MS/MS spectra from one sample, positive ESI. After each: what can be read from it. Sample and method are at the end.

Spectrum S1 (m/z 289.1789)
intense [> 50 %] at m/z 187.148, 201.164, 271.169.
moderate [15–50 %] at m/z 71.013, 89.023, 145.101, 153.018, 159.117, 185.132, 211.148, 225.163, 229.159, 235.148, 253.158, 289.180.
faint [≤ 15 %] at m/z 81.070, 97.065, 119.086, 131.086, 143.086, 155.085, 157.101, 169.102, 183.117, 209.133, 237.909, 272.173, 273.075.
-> The ion is C18H25O3+. Retention time: 276 s.
Peak formulas, by exact mass: 71.013: C3H3O2+ | 81.070: C6H9+ | 89.023: C3H5O3+ | 97.065: C6H9O+ | 119.086: C9H11+ | 131.086: C10H11+ | 143.086: C11H11+ | 145.101: C11H13+ | 155.085: C12H11+ | 157.101: C12H13+ | 159.117: C12H15+ | 169.102: C13H13+ | 183.117: C14H15+ | 185.132: C14H17+ | 187.148: C14H19+ | 201.164: C15H21+ (loss of C3H4O3) | 209.133: C16H17+ (loss of C2H8O3) | 211.148: C16H19+ (loss of C2H6O3) | 225.163: C17H21+ (loss of CH2O2 + H2O) | 229.159: C16H21O+ (loss of C2H4O2) | 235.148: C18H19+ (loss of 3 H2O) | 253.158: C18H21O+ (loss of 2 H2O) | 271.169: C18H23O2+ (loss of H2O) | 289.180: C18H25O3+ precursor

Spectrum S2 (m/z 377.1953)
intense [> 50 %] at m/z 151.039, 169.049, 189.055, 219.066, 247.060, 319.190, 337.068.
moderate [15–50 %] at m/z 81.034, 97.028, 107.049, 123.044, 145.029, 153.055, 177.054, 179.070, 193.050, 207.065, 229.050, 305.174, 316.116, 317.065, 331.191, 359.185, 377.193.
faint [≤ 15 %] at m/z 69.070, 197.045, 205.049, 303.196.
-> The ion is C21H29O6+. Retention time: 277 s.
Peak formulas, by exact mass: 69.070: C5H9+ | 81.034: C5H5O+ | 97.028: C5H5O2+ | 107.049: C7H7O+ | 123.044: C7H7O2+ | 145.029: C9H5O2+ | 151.039: C8H7O3+ | 153.055: C8H9O3+ | 169.049: C8H9O4+ | 177.054: C10H9O3+ | 179.070: C10H11O3+ | 189.055: C11H9O3+ | 193.050: C10H9O4+ | 197.045: C9H9O5+ | 205.049: C11H9O4+ | 207.065: C11H11O4+ | 219.066: C12H11O4+ | 247.060: C13H11O5+ | 303.196: C19H27O3+ (loss of C2H2O3) | 305.174: C18H25O4+ (loss of C3H4O2) | 319.190: C19H27O4+ (loss of C2H2O2) | 331.191: C20H27O4+ (loss of CH2O2) | 359.185: C21H27O5+ (loss of H2O) | 377.193: C21H29O6+ precursor

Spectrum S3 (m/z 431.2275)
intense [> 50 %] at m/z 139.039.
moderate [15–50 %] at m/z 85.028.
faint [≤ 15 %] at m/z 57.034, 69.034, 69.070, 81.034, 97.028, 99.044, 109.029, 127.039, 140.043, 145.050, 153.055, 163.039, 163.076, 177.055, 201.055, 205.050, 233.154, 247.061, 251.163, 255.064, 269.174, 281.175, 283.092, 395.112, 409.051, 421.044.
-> Likely formula C21H34O9 ([M+H]+, ion C21H35O9+). Retention time: 279 s.
Peak formulas, by exact mass: 69.034: C4H5O+ | 85.028: C4H5O2+ | 97.028: C5H5O2+ | 127.039: C6H7O3+ | 139.039: C7H7O3+ | 269.174: C15H25O4+ | 281.175: C16H25O4+

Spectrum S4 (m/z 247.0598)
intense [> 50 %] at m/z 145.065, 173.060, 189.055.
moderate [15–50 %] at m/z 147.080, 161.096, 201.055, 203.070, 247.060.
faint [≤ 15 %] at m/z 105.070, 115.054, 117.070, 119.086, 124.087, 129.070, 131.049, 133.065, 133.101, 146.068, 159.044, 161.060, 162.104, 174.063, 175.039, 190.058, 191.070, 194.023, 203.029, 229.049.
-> The ion is C13H11O5+. Retention time: 280 s.
Peak formulas, by exact mass: 115.054: C9H7+ | 117.070: C9H9+ | 129.070: C10H9+ | 131.049: C9H7O+ | 133.065: C9H9O+ | 145.065: C10H9O+ | 147.080: C10H11O+ (loss of C3O4) | 159.044: C10H7O2+ (loss of C3H4O3) | 161.060: C10H9O2+ (loss of C3H2O3) | 173.060: C11H9O2+ (loss of C2H2O3) | 175.039: C10H7O3+ (loss of C3H4O2) | 189.055: C11H9O3+ (loss of C2H2O2) | 201.055: C12H9O3+ (loss of CH2O2) | 203.070: C12H11O3+ (loss of CO2) | 229.049: C13H9O4+ (loss of H2O) | 247.060: C13H11O5+ precursor

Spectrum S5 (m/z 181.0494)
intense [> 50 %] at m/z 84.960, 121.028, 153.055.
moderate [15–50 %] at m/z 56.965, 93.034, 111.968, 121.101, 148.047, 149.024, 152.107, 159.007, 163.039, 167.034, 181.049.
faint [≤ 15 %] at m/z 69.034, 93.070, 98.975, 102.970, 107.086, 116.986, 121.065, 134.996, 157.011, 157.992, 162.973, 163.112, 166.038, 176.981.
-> The ion is C9H9O4+. Possibly formed in the source. Retention time: 280 s.
Peak formulas, by exact mass: 69.034: C4H5O+ | 93.034: C6H5O+ (loss of C3H4O3) | 93.070: C7H9+ (loss of C2O4) | 121.028: C7H5O2+ (loss of C2H4O2) | 149.024: C8H5O3+ (loss of CH4O) | 153.055: C8H9O3+ (loss of CO) | 163.039: C9H7O3+ (loss of H2O) | 167.034: C8H7O4+ (loss of CH2) | 181.049: C9H9O4+ precursor

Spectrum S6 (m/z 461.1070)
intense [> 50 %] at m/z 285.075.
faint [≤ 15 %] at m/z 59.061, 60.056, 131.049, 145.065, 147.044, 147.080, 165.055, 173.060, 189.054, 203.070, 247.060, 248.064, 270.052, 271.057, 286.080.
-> Likely formula C22H20O11 ([M+H]+, ion C22H21O11+). Retention time: 281 s.
Peak formulas, by exact mass: 203.070: C12H11O3+ | 247.060: C13H11O5+ | 270.052: C15H10O5+• | 285.075: C16H13O5+

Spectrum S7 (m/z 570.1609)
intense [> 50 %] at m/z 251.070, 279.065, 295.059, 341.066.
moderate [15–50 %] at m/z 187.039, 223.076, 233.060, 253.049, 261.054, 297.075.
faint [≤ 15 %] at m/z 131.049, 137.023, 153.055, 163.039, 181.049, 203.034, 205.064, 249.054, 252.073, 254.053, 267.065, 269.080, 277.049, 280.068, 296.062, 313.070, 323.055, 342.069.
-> Likely formula C28H24O12 ([M+NH4]+, ion C28H28NO12+). Retention time: 282 s.
Peak formulas, by exact mass: 131.049: C9H7O+ | 137.023: C7H5O3+ | 153.055: C8H9O3+ | 163.039: C9H7O3+ | 187.039: C11H7O3+ | 203.034: C11H7O4+ | 223.076: C15H11O2+ | 233.060: C16H9O2+ | 249.054: C16H9O3+ | 251.070: C16H11O3+ | 253.049: C15H9O4+ | 261.054: C17H9O3+ | 267.065: C16H11O4+ | 269.080: C16H13O4+ | 277.049: C17H9O4+ | 279.065: C17H11O4+ | 295.059: C17H11O5+ | 297.075: C17H13O5+ | 313.070: C17H13O6+ | 323.055: C18H11O6+ | 341.066: C18H13O7+

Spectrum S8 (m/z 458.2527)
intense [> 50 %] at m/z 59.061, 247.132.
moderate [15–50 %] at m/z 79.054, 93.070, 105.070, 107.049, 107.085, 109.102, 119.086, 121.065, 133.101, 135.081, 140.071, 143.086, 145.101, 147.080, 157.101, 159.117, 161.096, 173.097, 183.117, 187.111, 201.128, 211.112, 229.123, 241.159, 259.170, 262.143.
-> The ion is C26H36NO6+. Retention time: 282 s.
Possible structures for C26H35NO6 [M+H]+ (probability): Lactimidomycin, CC(=CC(C)C(=O)CC(O)CC1CC(=O)NC(=O)C1)C1OC(=O)C=CCCC=CC=CC1C (0.16) | not listed (0.84)
Peak formulas, by exact mass: 79.054: C6H7+ | 93.070: C7H9+ | 105.070: C8H9+ | 107.049: C7H7O+ | 107.085: C8H11+ | 109.102: C8H13+ | 119.086: C9H11+ | 121.065: C8H9O+ | 133.101: C10H13+ | 135.081: C9H11O+ | 140.071: C7H10NO2+ | 143.086: C11H11+ | 145.101: C11H13+ | 147.080: C10H11O+ | 157.101: C12H13+ | 159.117: C12H15+ | 161.096: C11H13O+ | 173.097: C12H13O+ | 183.117: C14H15+ | 187.111: C13H15O+ | 201.128: C14H17O+ | 211.112: C15H15O+ | 229.123: C15H17O2+ | 241.159: C17H21O+ | 247.132: C15H19O3+ | 259.170: C17H23O2+ | 262.143: C15H20NO3+

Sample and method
Instrument: Q-Exactive plus
Study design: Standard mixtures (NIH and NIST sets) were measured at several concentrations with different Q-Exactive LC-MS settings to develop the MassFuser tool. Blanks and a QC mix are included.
This injection: material: NIH standard mixture; dose: concentration level 1; method: MS1 resolution 17K, TOP8; run type: standard
Dataset: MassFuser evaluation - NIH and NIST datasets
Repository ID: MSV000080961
